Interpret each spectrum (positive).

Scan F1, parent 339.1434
x=173.0961 y=53 (C12H13O+ (C5H10O6 lost))
x=201.0909 y=50 (C13H13O2+ (C4H10O5 lost))
x=205.0860 y=50 (C12H13O3+ (C5H10O4 lost))
x=215.1066 y=74 (C14H15O2+ (C3H8O5 lost))
x=219.1017 y=74 (C13H15O3+ (C4H8O4 lost))
x=233.0810 y=47 (C13H13O4+ (C4H10O3 lost))
x=233.1172 y=72 (C14H17O3+ (C3H6O4 lost))
x=243.1015 y=53 (C15H15O3+ (C2H8O4 lost))
x=247.0966 y=49 (C14H15O4+ (C3H8O3 lost))
x=261.1120 y=100 (C15H17O4+ (C2H6O3 lost))
x=275.1274 y=68
x=279.1224 y=57
x=289.1060 y=45
x=293.1381 y=64
x=303.1226 y=49 (C17H19O5+ (2 H2O lost))
x=307.1148 y=43
x=321.1318 y=95
x=339.1429 y=88 (precursor)
Result: C17H23O7+; most likely C17H22O7 as [M+H]+. No structure assigned. Retention time: 4.7 min.

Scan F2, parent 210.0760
x=150.0914 y=3
x=154.0498 y=100 (C7H8NO3+ (C3H4O lost))
x=178.0862 y=3
x=196.0604 y=55 (C9H10NO4+ (CH2 lost))
x=210.0760 y=78 (precursor)
Result: C10H12NO4+; most likely C10H11NO4 as [M+H]+. No structure assigned. Retention time: 4.9 min.

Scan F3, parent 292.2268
x=58.0659 y=8 (C3H8N+)
x=91.0547 y=33 (C7H7+)
x=200.1644 y=20 (C11H22NO2+ (C7H8 lost))
x=204.1016 y=1
x=218.1170 y=1
x=232.0960 y=2
x=260.0906 y=2
x=260.1273 y=1
x=274.1053 y=1
x=292.2268 y=100 (precursor)
Result: C18H30NO2+; most likely C18H30NO2 as [M]+. No structure assigned. Retention time: 5.0 min.
Structure candidates for C18H30NO2 [M]+, most likely first: C[N+](C)(CCCCCCCCC(=O)O)Cc1ccccc1 (in silico) (0.13); something else (0.87)

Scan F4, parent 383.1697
x=203.1067 y=49 (C13H15O2+ (C6H12O6 lost))
x=217.0859 y=55 (C13H13O3+ (C6H14O5 lost))
x=217.1222 y=50 (C14H17O2+ (C5H10O6 lost))
x=227.1064 y=52
x=231.1015 y=69 (C14H15O3+ (C5H12O5 lost))
x=245.1170 y=70 (C15H17O3+ (C4H10O5 lost))
x=259.0962 y=49
x=273.1122 y=49 (C16H17O4+ (C3H10O4 lost))
x=277.1067 y=50
x=287.1275 y=70 (C17H19O4+ (C2H8O4 lost))
x=291.0857 y=51
x=305.1019 y=58 (C16H17O6+ (C3H10O2 lost))
x=305.1382 y=100 (C17H21O5+ (C2H6O3 lost))
x=319.1536 y=66
x=323.1124 y=52 (C16H19O7+ (C3H8O lost))
x=333.1324 y=65
x=347.1479 y=54
x=365.1571 y=57
Result: C19H27O8+; most likely C19H26O8 as [M+H]+. No structure assigned. Retention time: 5.2 min.

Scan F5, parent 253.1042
x=119.0857 y=4 (C9H11+ (C2H7NaO5 lost))
x=123.0806 y=3 (C8H11O+ (C3H7NaO4 lost))
x=147.0804 y=4 (C10H11O+ (CH7NaO4 lost))
x=151.0754 y=3 (C9H11O2+ (C2H7NaO3 lost))
x=161.0961 y=3 (C11H13O+ (H5NaO4 lost))
x=165.0909 y=4 (C10H13O2+ (CH5NaO3 lost))
x=175.0753 y=4 (C11H11O2+ (H7NaO3 lost))
x=175.1118 y=4
x=179.0702 y=4 (C10H11O3+ (CH7NaO2 lost))
x=179.1064 y=3 (C11H15O2+ (H3NaO3 lost))
x=193.0860 y=10 (C11H13O3+ (H5NaO2 lost))
x=193.1224 y=6
x=207.1014 y=4
x=207.1379 y=4
x=221.0808 y=5
x=221.1173 y=4
x=235.1329 y=7
x=253.1047 y=100 (precursor)
Result: Ion formula C11H18NaO5+; adduct and structure open. Another ion of the same compound would help confirm this. Retention time: 5.4 min.

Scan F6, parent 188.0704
x=146.0600 y=100 (C9H8NO+ (C2H2O lost))
x=174.0549 y=63 (C10H8NO2+ (CH2 lost))
x=188.0705 y=75 (precursor)
Result: Ion formula C11H10NO2+; adduct and structure open. Retention time: 5.6 min.

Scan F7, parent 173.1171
x=67.0549 y=3
x=71.0498 y=6 (C4H7O+ (C5H10O2 lost))
x=81.0704 y=3
x=95.0860 y=100 (C7H11+ (C2H6O3 lost))
x=99.0808 y=4
x=113.0600 y=8 (C6H9O2+ (C3H8O lost))
x=113.0963 y=5 (C7H13O+ (C2H4O2 lost))
x=117.0701 y=4
x=123.0806 y=9 (C8H11O+ (CH6O2 lost))
x=131.0855 y=5
x=141.0909 y=5 (C8H13O2+ (CH4O lost))
x=145.0648 y=4
x=145.1011 y=10
Result: C9H17O3+; most likely C9H16O3 as [M+H]+. No structure assigned. Retention time: 5.7 min.

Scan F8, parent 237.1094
x=121.1014 y=4 (C9H13+ (C2H5NaO4 lost))
x=123.0806 y=4 (C8H11O+ (C3H7NaO3 lost))
x=131.0856 y=3 (C10H11+ (CH7NaO4 lost))
x=135.0805 y=6 (C9H11O+ (C2H7NaO3 lost))
x=149.0961 y=6 (C10H13O+ (CH5NaO3 lost))
x=159.1168 y=4
x=163.0753 y=5 (C10H11O2+ (CH7NaO2 lost))
x=163.1116 y=3 (C11H15O+ (H3NaO3 lost))
x=177.0910 y=11 (C11H13O2+ (H5NaO2 lost))
x=177.1273 y=5
x=179.1066 y=3 (C11H15O2+ (H3NaO2 lost))
x=191.1067 y=6
x=205.0860 y=5
x=209.1171 y=4
x=213.9224 y=3
x=219.1017 y=3
x=219.1380 y=6
x=237.1098 y=100 (precursor)
Result: Ion formula C11H18NaO4+; adduct and structure open. Another ion of the same compound would help confirm this. Retention time: 6.0 min.

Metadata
Source given for the study: environmental samples
Preparation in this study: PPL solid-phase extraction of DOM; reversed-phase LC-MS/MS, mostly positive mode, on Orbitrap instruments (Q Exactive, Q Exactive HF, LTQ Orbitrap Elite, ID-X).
Sample metadata: method: laboratory 9; material: marine dissolved organic matter, PPL extract; extract: PPL solid-phase extraction
Data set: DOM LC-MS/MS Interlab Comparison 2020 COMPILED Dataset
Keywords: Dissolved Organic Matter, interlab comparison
